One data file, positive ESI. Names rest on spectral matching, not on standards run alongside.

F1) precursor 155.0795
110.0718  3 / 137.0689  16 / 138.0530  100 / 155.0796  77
Composition C5H12N2NaO2+; not identified further. Retention time: 0.6 min.
Peak assignments: 155.0796 = C5H12N2NaO2+ precursor; 138.0530 = C5H9NNaO2+ (NH3 lost); 137.0689 = C5H10N2NaO+ (H2O lost)

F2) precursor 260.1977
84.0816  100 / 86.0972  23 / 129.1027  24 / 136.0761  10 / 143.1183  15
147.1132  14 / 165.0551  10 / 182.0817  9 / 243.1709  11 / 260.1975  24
C12H25N3O3, [M+H]+: Lysyl-Isoleucine or an isomer (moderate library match). CCC(C)C(NC(=O)C(N)CCCCN)C(=O)O Alternative with the same formula: H-Lys-Leu-OH (CC(C)CC(NC(=O)C(N)CCCCN)C(=O)O). Compound class: Organic acids and derivatives > Carboxylic acids and derivatives. Retention time: 0.7 min.
Peak assignments: 260.1975 = C12H26N3O3+ precursor; 243.1709 = C12H23N2O3+ (NH3 lost); 147.1132 = C6H15N2O2+ (C6H11NO lost); 143.1183 = C7H15N2O+ (C5H11NO2 lost); 129.1027 = C6H13N2O+ (C6H13NO2 lost); 86.0972 = C5H12N+ (C7H14N2O3 lost); 84.0816 = C5H10N+ (C7H16N2O3 lost)

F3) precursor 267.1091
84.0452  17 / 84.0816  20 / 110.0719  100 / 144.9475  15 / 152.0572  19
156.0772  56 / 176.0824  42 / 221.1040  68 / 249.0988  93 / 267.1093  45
C11H15N4O4+; most likely C11H14N4O4 as [M+H]+. No structure assigned. Likely class: Carboxylic acids and derivatives. Retention time: 0.7 min.
Possible structures for C11H14N4O4 [M+H]+ (probability): O=C1CCC(C(=O)NC(Cc2cnc[nH]2)C(=O)O)N1 (0.28); something else (0.72)
Peak assignments: 267.1093 = C11H15N4O4+ precursor; 249.0988 = C11H13N4O3+ (H2O lost); 221.1040 = C10H13N4O2+ (CH2O2 lost); 176.0824 = C9H10N3O+ (C2H5NO3 lost); 156.0772 = C6H10N3O2+ (C5H5NO2 lost); 110.0719 = C5H8N3+ (C6H7NO4 lost); 84.0816 = C5H10N+ (C6H5N3O4 lost); 84.0452 = C4H6NO+ (C7H9N3O3 lost)

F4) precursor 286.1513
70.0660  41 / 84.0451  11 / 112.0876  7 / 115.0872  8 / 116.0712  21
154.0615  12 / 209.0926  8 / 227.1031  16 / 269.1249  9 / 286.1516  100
C11H20N5O4+; most likely C11H19N5O4 as [M+H]+. No structure assigned. Likely class: Carboxylic acids and derivatives. Retention time: 0.8 min.
Possible structures for C11H19N5O4 [M+H]+ (probability): NC(N)=NCCCC(NC(=O)C1CCC(=O)N1)C(=O)O (0.16); something else (0.84)
Peak assignments: 286.1516 = C11H20N5O4+ precursor; 269.1249 = C11H17N4O4+ (NH3 lost); 227.1031 = C10H15N2O4+ (CH5N3 lost); 209.0926 = C10H13N2O3+ (CH7N3O lost); 154.0615 = C6H8N3O2+ (C5H12N2O2 lost); 116.0712 = C5H10NO2+ (C6H10N4O2 lost); 115.0872 = C5H11N2O+ (C6H9N3O3 lost); 112.0876 = C5H10N3+ (C6H10N2O4 lost); 84.0451 = C4H6NO+; 70.0660 = C4H8N+

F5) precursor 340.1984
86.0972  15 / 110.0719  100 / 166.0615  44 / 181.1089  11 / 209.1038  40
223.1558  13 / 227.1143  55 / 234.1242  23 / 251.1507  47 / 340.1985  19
C15H26N5O4+; most likely C15H25N5O4 as [M+H]+. No structure assigned. Likely class: Polypeptides. Retention time: 0.9 min.
Possible structures for C15H25N5O4 [M+H]+ (probability): CCC(C)C(N)C(=O)NC(Cc1cnc[nH]1)C(=O)NC(C)C(=O)O (0.46); CC(C)CC(N)C(=O)NC(Cc1cnc[nH]1)C(=O)NC(C)C(=O)O (0.04); something else (0.50)
Peak assignments: 340.1985 = C15H26N5O4+ precursor; 251.1507 = C12H19N4O2+ (C3H7NO2 lost); 234.1242 = C12H16N3O2+ (C3H10N2O2 lost); 227.1143 = C9H15N4O3+ (C6H11NO lost); 223.1558 = C11H19N4O+ (C4H7NO3 lost); 209.1038 = C9H13N4O2+ (C6H13NO2 lost); 181.1089 = C8H13N4O+ (C7H13NO3 lost); 166.0615 = C7H8N3O2+ (C8H18N2O2 lost); 110.0719 = C5H8N3+; 86.0972 = C5H12N+

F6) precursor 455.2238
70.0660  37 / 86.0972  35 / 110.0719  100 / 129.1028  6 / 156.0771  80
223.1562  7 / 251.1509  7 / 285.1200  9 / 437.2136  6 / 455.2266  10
C19H31N6O7+; most likely C19H30N6O7 as [M+H]+. No structure assigned. Likely class: Polypeptides. Retention time: 0.9 min.
Possible structures for C19H30N6O7 [M+H]+ (probability): CCC(C)C(NC(=O)CNC(=O)C(N)CCC(=O)O)C(=O)NC(Cc1cnc[nH]1)C(=O)O (in silico) (0.12); CC(C)CC(NC(=O)CNC(=O)C(N)CCC(=O)O)C(=O)NC(Cc1cnc[nH]1)C(=O)O (in silico) (0.04); something else (0.84)
Peak assignments: 455.2266 = C19H31N6O7+ precursor; 285.1200 = C11H17N4O5+ (C8H14N2O2 lost); 251.1509 = C12H19N4O2+; 223.1562 = C11H19N4O+; 156.0771 = C6H10N3O2+; 129.1028 = C6H13N2O+; 110.0719 = C5H8N3+; 86.0972 = C5H12N+; 70.0660 = C4H8N+

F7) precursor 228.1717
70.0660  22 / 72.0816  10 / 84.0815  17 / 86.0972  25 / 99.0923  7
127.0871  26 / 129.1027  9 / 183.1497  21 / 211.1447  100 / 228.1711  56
C11H22N3O2+; most likely C11H21N3O2 as [M+H]+. No structure assigned. Retention time: 0.9 min.
Possible structures for C11H21N3O2 [M+H]+ (probability): 3-(4-aminobutyl)-6-propan-2-ylpiperazine-2,5-dione, CC(C)C1NC(=O)C(CCCCN)NC1=O (in silico) (0.18); something else (0.82)
Peak assignments: 228.1711 = C11H22N3O2+ precursor; 211.1447 = C11H19N2O2+ (NH3 lost); 183.1497 = C10H19N2O+ (CH3NO lost); 129.1027 = C6H13N2O+ (C5H9NO lost); 127.0871 = C6H11N2O+ (C5H11NO lost); 99.0923 = C5H11N2+ (C6H11NO2 lost); 86.0972 = C5H12N+ (C6H10N2O2 lost); 84.0815 = C5H10N+ (C6H12N2O2 lost); 72.0816 = C4H10N+ (C7H12N2O2 lost); 70.0660 = C4H8N+ (C7H14N2O2 lost)

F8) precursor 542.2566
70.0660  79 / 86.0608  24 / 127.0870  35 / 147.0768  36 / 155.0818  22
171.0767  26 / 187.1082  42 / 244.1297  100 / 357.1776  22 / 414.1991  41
C22H36N7O9+; most likely C22H35N7O9 as [M+H]+. No structure assigned. Likely class: Polypeptides. Retention time: 0.9 min.
Peak assignments: 414.1991 = C17H28N5O7+ (C5H8N2O2 lost); 357.1776 = C15H25N4O6+ (C7H11N3O3 lost); 244.1297 = C10H18N3O4+; 187.1082 = C8H15N2O3+; 171.0767 = C7H11N2O3+; 155.0818 = C7H11N2O2+; 147.0768 = C5H11N2O3+; 127.0870 = C6H11N2O+; 86.0608 = C4H8NO+; 70.0660 = C4H8N+

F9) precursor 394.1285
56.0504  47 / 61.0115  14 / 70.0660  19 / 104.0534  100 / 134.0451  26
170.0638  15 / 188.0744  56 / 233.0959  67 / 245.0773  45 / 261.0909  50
C14H24N3O8S+; most likely C14H23N3O8S as [M+H]+. No structure assigned. Retention time: 0.9 min.
Possible structures for C14H23N3O8S [M+H]+ (probability): Met-Glu-Asp, CSCCC(N)C(=O)NC(CCC(=O)O)C(=O)NC(CC(=O)O)C(=O)O (0.47); something else (0.53)
Peak assignments: 261.0909 = C10H17N2O4S+ (C4H7NO4 lost); 245.0773 = C9H13N2O6+ (C5H11NO2S lost); 233.0959 = C9H17N2O3S+ (C5H7NO5 lost); 188.0744 = C8H14NO2S+; 170.0638 = C8H12NOS+; 134.0451 = C4H8NO4+; 104.0534 = C4H10NS+; 70.0660 = C4H8N+; 61.0115 = C2H5S+; 56.0504 = C3H6N+

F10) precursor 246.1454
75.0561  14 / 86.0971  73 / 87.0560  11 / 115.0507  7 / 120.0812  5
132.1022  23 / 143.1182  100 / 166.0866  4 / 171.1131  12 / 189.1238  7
Composition C10H20N3O4+; not identified further. Likely class: Carboxylic acids and derivatives. May be an in-source fragment. Retention time: 1.0 min.
Peak assignments: 189.1238 = C8H17N2O3+ (C2H3NO lost); 171.1131 = C8H15N2O2+ (C2H5NO2 lost); 166.0866 = C9H12NO2+ (CH8N2O2 lost); 143.1182 = C7H15N2O+ (C3H5NO3 lost); 132.1022 = C6H14NO2+ (C4H6N2O2 lost); 120.0812 = C8H10N+ (C2H10N2O4 lost); 115.0507 = C4H7N2O2+ (C6H13NO2 lost); 87.0560 = C3H7N2O+ (C7H13NO3 lost); 86.0971 = C5H12N+ (C5H8N2O4 lost); 75.0561 = C2H7N2O+ (C8H13NO3 lost)

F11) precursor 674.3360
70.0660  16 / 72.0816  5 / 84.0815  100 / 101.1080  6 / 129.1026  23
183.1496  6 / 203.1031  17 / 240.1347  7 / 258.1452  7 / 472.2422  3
C28H48N7O12+; most likely C28H47N7O12 as [M+H]+. No structure assigned. Likely class: Carboxylic acids and derivatives. Retention time: 1.0 min.
Possible structures for C28H47N7O12 [M+H]+ (probability): CC(C)C(NC(=O)C(CC(=O)O)NC(=O)C(CCC(=O)O)NC(=O)C(N)CCCCN)C(=O)N1CCCC1C(=O)NC(CO)C(=O)O (in silico) (0.10); something else (0.90)
Peak assignments: 258.1452 = C11H20N3O4+; 240.1347 = C11H18N3O3+; 203.1031 = C8H15N2O4+; 183.1496 = C10H19N2O+; 129.1026 = C6H13N2O+; 101.1080 = C5H13N2+; 84.0815 = C5H10N+; 72.0816 = C4H10N+; 70.0660 = C4H8N+

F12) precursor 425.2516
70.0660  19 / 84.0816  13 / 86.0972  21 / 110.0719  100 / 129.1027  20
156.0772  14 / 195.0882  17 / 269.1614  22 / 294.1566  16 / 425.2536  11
C19H33N6O5+; most likely C19H32N6O5 as [M+H]+. No structure assigned. Likely class: Polypeptides. Retention time: 1.1 min.
Possible structures for C19H32N6O5 [M+H]+ (probability): CCC(C)C(NC(=O)C(Cc1cnc[nH]1)NC(=O)CNC(=O)C(N)C(C)C)C(=O)O (in silico) (0.06); CC(C)CC(NC(=O)C(Cc1cnc[nH]1)NC(=O)CNC(=O)C(N)C(C)C)C(=O)O (in silico) (0.04); something else (0.90)
Peak assignments: 425.2536 = C19H33N6O5+ precursor; 294.1566 = C13H20N5O3+ (C6H13NO2 lost); 269.1614 = C12H21N4O3+ (C7H12N2O2 lost); 195.0882 = C8H11N4O2+; 156.0772 = C6H10N3O2+; 129.1027 = C6H13N2O+; 110.0719 = C5H8N3+; 86.0972 = C5H12N+; 84.0816 = C5H10N+; 70.0660 = C4H8N+

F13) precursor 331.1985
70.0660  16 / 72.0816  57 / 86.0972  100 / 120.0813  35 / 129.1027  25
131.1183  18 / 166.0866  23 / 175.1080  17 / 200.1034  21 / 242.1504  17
C14H27N4O5+; most likely C14H26N4O5 as [M+H]+. No structure assigned. Retention time: 1.1 min.
Peak assignments: 242.1504 = C11H20N3O3+ (C3H7NO2 lost); 200.1034 = C8H14N3O3+ (C6H13NO2 lost); 175.1080 = C7H15N2O3+ (C7H12N2O2 lost); 166.0866 = C9H12NO2+ (C5H15N3O3 lost); 131.1183 = C6H15N2O+; 129.1027 = C6H13N2O+; 120.0813 = C8H10N+; 86.0972 = C5H12N+; 72.0816 = C4H10N+; 70.0660 = C4H8N+

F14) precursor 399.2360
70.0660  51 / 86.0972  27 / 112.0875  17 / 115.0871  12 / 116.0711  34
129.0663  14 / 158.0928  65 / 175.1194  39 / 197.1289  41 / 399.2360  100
C17H31N6O5+; most likely C17H30N6O5 as [M+H]+. No structure assigned. Likely class: Polypeptides. Retention time: 1.3 min.
Possible structures for C17H30N6O5 [M+H]+ (probability): CC(C)CC(NC(=O)C1CCC(=O)N1)C(=O)NC(CCCN=C(N)N)C(=O)O (0.45); Pyroglutamylisoleucylarginine, CCC(C)C(NC(=O)C1CCC(=O)N1)C(=O)NC(CCCN=C(N)N)C(=O)O (0.12); something else (0.43)
Peak assignments: 399.2360 = C17H31N6O5+ precursor; 197.1289 = C10H17N2O2+; 175.1194 = C6H15N4O2+; 158.0928 = C6H12N3O2+; 129.0663 = C5H9N2O2+; 116.0711 = C5H10NO2+; 115.0871 = C5H11N2O+; 112.0875 = C5H10N3+; 86.0972 = C5H12N+; 70.0660 = C4H8N+

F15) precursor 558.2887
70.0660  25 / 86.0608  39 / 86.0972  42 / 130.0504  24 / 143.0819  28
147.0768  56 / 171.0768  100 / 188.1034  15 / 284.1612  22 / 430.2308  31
C23H40N7O9+; most likely C23H39N7O9 as [M+H]+. No structure assigned. Retention time: 1.4 min.
Peak assignments: 430.2308 = C18H32N5O7+ (C5H8N2O2 lost); 284.1612 = C13H22N3O4+; 188.1034 = C7H14N3O3+; 171.0768 = C7H11N2O3+; 147.0768 = C5H11N2O3+; 143.0819 = C6H11N2O2+; 130.0504 = C5H8NO3+; 86.0972 = C5H12N+; 86.0608 = C4H8NO+; 70.0660 = C4H8N+

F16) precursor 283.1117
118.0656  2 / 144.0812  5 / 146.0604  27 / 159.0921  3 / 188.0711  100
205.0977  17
Level 4: C13H18N2O3S | [M+H]+. Retention time: 1.5 min.
Peak assignments: 205.0977 = C11H13N2O2+ (C2H6OS lost); 188.0711 = C11H10NO2+ (C2H9NOS lost); 146.0604 = C9H8NO+ (C4H11NO2S lost); 144.0812 = C10H10N+ (C3H9NO3S lost)

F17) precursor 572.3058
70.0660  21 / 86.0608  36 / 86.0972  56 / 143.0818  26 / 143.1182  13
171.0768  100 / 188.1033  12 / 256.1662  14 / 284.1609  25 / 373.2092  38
Composition C24H42N7O9+; not identified further. This ion alone may not settle the call. Retention time: 1.6 min.
Peak assignments: 373.2092 = C16H29N4O6+ (C8H13N3O3 lost); 284.1609 = C13H22N3O4+; 256.1662 = C12H22N3O3+; 188.1033 = C7H14N3O3+; 171.0768 = C7H11N2O3+; 143.1182 = C7H15N2O+; 143.0818 = C6H11N2O2+; 86.0972 = C5H12N+; 86.0608 = C4H8NO+; 70.0660 = C4H8N+

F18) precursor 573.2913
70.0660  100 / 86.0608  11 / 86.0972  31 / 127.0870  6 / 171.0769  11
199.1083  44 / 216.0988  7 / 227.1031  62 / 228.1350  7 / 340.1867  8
C24H41N6O10+; most likely C24H40N6O10 as [M+H]+. No structure assigned. Likely class: Polypeptides. Retention time: 1.6 min.
Possible structures for C24H40N6O10 [M+H]+ (probability): CC(C)CC(NC(=O)C(CCC(=O)O)NC(=O)C1CCCN1)C(=O)NC(CC(N)=O)C(=O)NC(C(=O)O)C(C)O (in silico) (0.09); CCC(C)C(NC(=O)C(CCC(=O)O)NC(=O)C1CCCN1)C(=O)NC(CC(N)=O)C(=O)NC(C(=O)O)C(C)O (in silico) (0.03); something else (0.88)
Peak assignments: 228.1350 = C10H18N3O3+; 227.1031 = C10H15N2O4+; 216.0988 = C8H14N3O4+; 199.1083 = C9H15N2O3+; 171.0769 = C7H11N2O3+; 127.0870 = C6H11N2O+; 86.0972 = C5H12N+; 86.0608 = C4H8NO+; 70.0660 = C4H8N+

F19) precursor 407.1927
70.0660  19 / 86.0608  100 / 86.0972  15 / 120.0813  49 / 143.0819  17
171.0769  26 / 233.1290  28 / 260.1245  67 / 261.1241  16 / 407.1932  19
C19H27N4O6+; most likely C19H26N4O6 as [M+H]+. No structure assigned. Likely class: Carboxylic acids and derivatives. Retention time: 2.0 min.
Possible structures for C19H26N4O6 [M+H]+ (probability): CC(NC(=O)CNC(=O)C1CC(O)CN1C(=O)C(N)Cc1ccccc1)C(=O)O (in silico) (0.20); something else (0.80)
Peak assignments: 407.1932 = C19H27N4O6+ precursor; 261.1241 = C14H17N2O3+ (C5H10N2O3 lost); 260.1245 = C10H18N3O5+ (C9H9NO lost); 233.1290 = C13H17N2O2+ (C6H10N2O4 lost); 171.0769 = C7H11N2O3+; 143.0819 = C6H11N2O2+; 120.0813 = C8H10N+; 86.0972 = C5H12N+; 86.0608 = C4H8NO+; 70.0660 = C4H8N+

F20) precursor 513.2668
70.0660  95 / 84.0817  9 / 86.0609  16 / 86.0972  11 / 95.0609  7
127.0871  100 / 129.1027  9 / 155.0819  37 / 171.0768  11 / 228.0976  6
C22H37N6O8+; most likely C22H36N6O8 as [M+H]+. No structure assigned. Likely class: Polypeptides. Retention time: 2.1 min.
Peak assignments: 171.0768 = C7H11N2O3+; 155.0819 = C7H11N2O2+; 129.1027 = C6H13N2O+; 127.0871 = C6H11N2O+; 95.0609 = C5H7N2+; 86.0972 = C5H12N+; 86.0609 = C4H8NO+; 84.0817 = C5H10N+; 70.0660 = C4H8N+

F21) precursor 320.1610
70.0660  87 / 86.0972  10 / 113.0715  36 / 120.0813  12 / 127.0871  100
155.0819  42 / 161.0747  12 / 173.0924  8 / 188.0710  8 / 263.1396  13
Composition C16H22N3O4+; not identified further. Retention time: 2.9 min.
Peak assignments: 263.1396 = C14H19N2O3+ (C2H3NO lost); 188.0710 = C11H10NO2+ (C5H12N2O2 lost); 173.0924 = C7H13N2O3+ (C9H9NO lost); 155.0819 = C7H11N2O2+ (C9H11NO2 lost); 127.0871 = C6H11N2O+ (C10H11NO3 lost); 120.0813 = C8H10N+; 113.0715 = C5H9N2O+; 86.0972 = C5H12N+; 70.0660 = C4H8N+

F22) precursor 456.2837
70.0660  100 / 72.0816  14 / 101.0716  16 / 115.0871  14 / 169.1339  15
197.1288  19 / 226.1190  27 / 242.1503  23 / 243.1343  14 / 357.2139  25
C21H38N5O6+; most likely C21H37N5O6 as [M+H]+. No structure assigned. Retention time: 3.9 min.
Peak assignments: 357.2139 = C16H29N4O5+ (C5H9NO lost); 243.1343 = C11H19N2O4+; 242.1503 = C11H20N3O3+; 226.1190 = C10H16N3O3+; 197.1288 = C10H17N2O2+; 169.1339 = C9H17N2O+; 115.0871 = C5H11N2O+; 101.0716 = C4H9N2O+; 72.0816 = C4H10N+; 70.0660 = C4H8N+

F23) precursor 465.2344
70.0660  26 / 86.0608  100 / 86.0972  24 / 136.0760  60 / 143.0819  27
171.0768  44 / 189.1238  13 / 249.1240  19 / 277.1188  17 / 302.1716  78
C22H33N4O7+; most likely C22H32N4O7 as [M+H]+. No structure assigned. Likely class: Carboxylic acids and derivatives. Retention time: 4.0 min.
Peak assignments: 302.1716 = C13H24N3O5+ (C9H9NO2 lost); 277.1188 = C14H17N2O4+ (C8H16N2O3 lost); 249.1240 = C13H17N2O3+; 189.1238 = C8H17N2O3+; 171.0768 = C7H11N2O3+; 143.0819 = C6H11N2O2+; 136.0760 = C8H10NO+; 86.0972 = C5H12N+; 86.0608 = C4H8NO+; 70.0660 = C4H8N+

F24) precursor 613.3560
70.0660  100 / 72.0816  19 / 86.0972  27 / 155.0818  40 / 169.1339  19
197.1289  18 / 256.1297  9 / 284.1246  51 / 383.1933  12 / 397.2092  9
C28H49N6O9+; most likely C28H48N6O9 as [M+H]+. No structure assigned. Retention time: 4.2 min.
Peak assignments: 397.2092 = C18H29N4O6+; 383.1933 = C17H27N4O6+; 284.1246 = C12H18N3O5+; 256.1297 = C11H18N3O4+; 197.1289 = C10H17N2O2+; 169.1339 = C9H17N2O+; 155.0818 = C7H11N2O2+; 86.0972 = C5H12N+; 72.0816 = C4H10N+; 70.0660 = C4H8N+

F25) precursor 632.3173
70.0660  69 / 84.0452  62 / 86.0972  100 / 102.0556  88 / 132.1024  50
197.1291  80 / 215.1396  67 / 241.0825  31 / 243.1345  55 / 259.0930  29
C27H46N5O12+; most likely C27H45N5O12 as [M+H]+. No structure assigned. Retention time: 4.3 min.
Peak assignments: 259.0930 = C10H15N2O6+; 243.1345 = C11H19N2O4+; 241.0825 = C10H13N2O5+; 215.1396 = C10H19N2O3+; 197.1291 = C10H17N2O2+; 132.1024 = C6H14NO2+; 102.0556 = C4H8NO2+; 86.0972 = C5H12N+; 84.0452 = C4H6NO+; 70.0660 = C4H8N+

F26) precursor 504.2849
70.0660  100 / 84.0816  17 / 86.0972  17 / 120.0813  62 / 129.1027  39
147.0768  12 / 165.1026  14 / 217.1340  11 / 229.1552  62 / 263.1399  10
C25H38N5O6+; most likely C25H37N5O6 as [M+H]+. No structure assigned. Retention time: 4.4 min.
Peak assignments: 263.1399 = C14H19N2O3+; 229.1552 = C11H21N2O3+; 217.1340 = C13H17N2O+; 165.1026 = C9H13N2O+; 147.0768 = C5H11N2O3+; 129.1027 = C6H13N2O+; 120.0813 = C8H10N+; 86.0972 = C5H12N+; 84.0816 = C5H10N+; 70.0660 = C4H8N+

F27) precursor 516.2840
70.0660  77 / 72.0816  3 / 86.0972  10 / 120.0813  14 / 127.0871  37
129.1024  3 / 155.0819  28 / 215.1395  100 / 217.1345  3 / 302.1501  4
C26H38N5O6+; most likely C26H37N5O6 as [M+H]+. No structure assigned. Likely class: Polypeptides. Retention time: 4.9 min.
Possible structures for C26H37N5O6 [M+H]+ (probability): CC(C)C(NC(=O)C1CCCN1C(=O)C(Cc1ccccc1)NC(=O)C1CCCN1C(=O)CN)C(=O)O (in silico) (0.20); something else (0.80)
Peak assignments: 302.1501 = C16H20N3O3+; 215.1395 = C10H19N2O3+; 155.0819 = C7H11N2O2+; 127.0871 = C6H11N2O+; 120.0813 = C8H10N+; 86.0972 = C5H12N+; 70.0660 = C4H8N+

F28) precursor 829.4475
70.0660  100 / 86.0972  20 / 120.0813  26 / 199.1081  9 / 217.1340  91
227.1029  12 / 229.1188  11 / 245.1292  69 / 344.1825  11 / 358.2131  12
C40H61N8O11+; most likely C40H60N8O11 as [M+H]+. No structure assigned. Likely class: Polypeptides. Retention time: 5.3 min.
Peak assignments: 358.2131 = C20H28N3O3+; 344.1825 = C15H26N3O6+; 245.1292 = C14H17N2O2+; 229.1188 = C10H17N2O4+; 227.1029 = C10H15N2O4+; 217.1340 = C13H17N2O+; 199.1081 = C9H15N2O3+; 120.0813 = C8H10N+; 86.0972 = C5H12N+; 70.0660 = C4H8N+

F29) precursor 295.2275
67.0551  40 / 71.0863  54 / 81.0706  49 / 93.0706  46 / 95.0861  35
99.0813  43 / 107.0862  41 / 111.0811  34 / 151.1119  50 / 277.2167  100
[M+H]+ of FA 18:3;O, C18H30O3; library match, given at the level the spectrum supports. Compound class: fatty acid. Retention time: 8.2 min.
Peak assignments: 277.2167 = C18H29O2+ (H2O lost); 151.1119 = C10H15O+ (C8H16O2 lost); 107.0862 = C8H11+ (C10H20O3 lost); 99.0813 = C6H11O+ (C12H20O2 lost); 95.0861 = C7H11+; 93.0706 = C7H9+; 81.0706 = C6H9+; 71.0863 = C5H11+; 67.0551 = C5H7+

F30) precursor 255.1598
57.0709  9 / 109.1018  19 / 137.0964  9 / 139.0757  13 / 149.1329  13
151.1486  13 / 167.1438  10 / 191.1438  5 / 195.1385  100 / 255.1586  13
C14H23O4+; most likely C14H22O4 as [M+H]+. No structure assigned. Retention time: 8.9 min.
Peak assignments: 255.1586 = C14H23O4+ precursor; 195.1385 = C12H19O2+ (C2H4O2 lost); 191.1438 = C13H19O+ (CH2O2 + H2O lost); 167.1438 = C11H19O+ (C3H4O3 lost); 151.1486 = C11H19+ (C3H4O4 lost); 149.1329 = C11H17+ (C3H6O4 lost); 139.0757 = C8H11O2+ (C6H12O2 lost); 137.0964 = C9H13O+ (C5H10O3 lost); 109.1018 = C8H13+ (C6H10O4 lost); 57.0709 = C4H9+ (C10H14O4 lost)

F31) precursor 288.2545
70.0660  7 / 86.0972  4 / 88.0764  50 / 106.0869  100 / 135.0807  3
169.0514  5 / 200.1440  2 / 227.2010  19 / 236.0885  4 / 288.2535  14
[M+H]+, C16H33NO3, CCCCCCCCCCCC(=O)N(CCO)CCO, Lauryl diethanolamide [level 2] Branching and double-bond position are not determined by this spectrum. Compound class: Lipids and lipid-like molecules > Fatty Acyls. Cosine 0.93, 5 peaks. Retention time: 10.4 min.
Peak assignments: 288.2535 = C16H34NO3+ precursor; 227.2010 = C14H27O2+ (C2H7NO lost); 106.0869 = C4H12NO2+ (C12H22O lost); 88.0764 = C4H10NO+; 70.0660 = C4H8N+

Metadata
Source: Bifidobacterium longum
Acquired on: Q Exactive
Preparation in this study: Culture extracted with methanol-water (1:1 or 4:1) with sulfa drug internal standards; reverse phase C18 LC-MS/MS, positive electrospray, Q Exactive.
Strain: ATCC 15697
Time: 24 h
Method: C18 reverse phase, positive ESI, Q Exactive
Extract: methanol-water 1:1
Treatment: no chemical mixture (control)
Project: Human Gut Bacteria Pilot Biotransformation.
Tags: biotransformation, hamburger
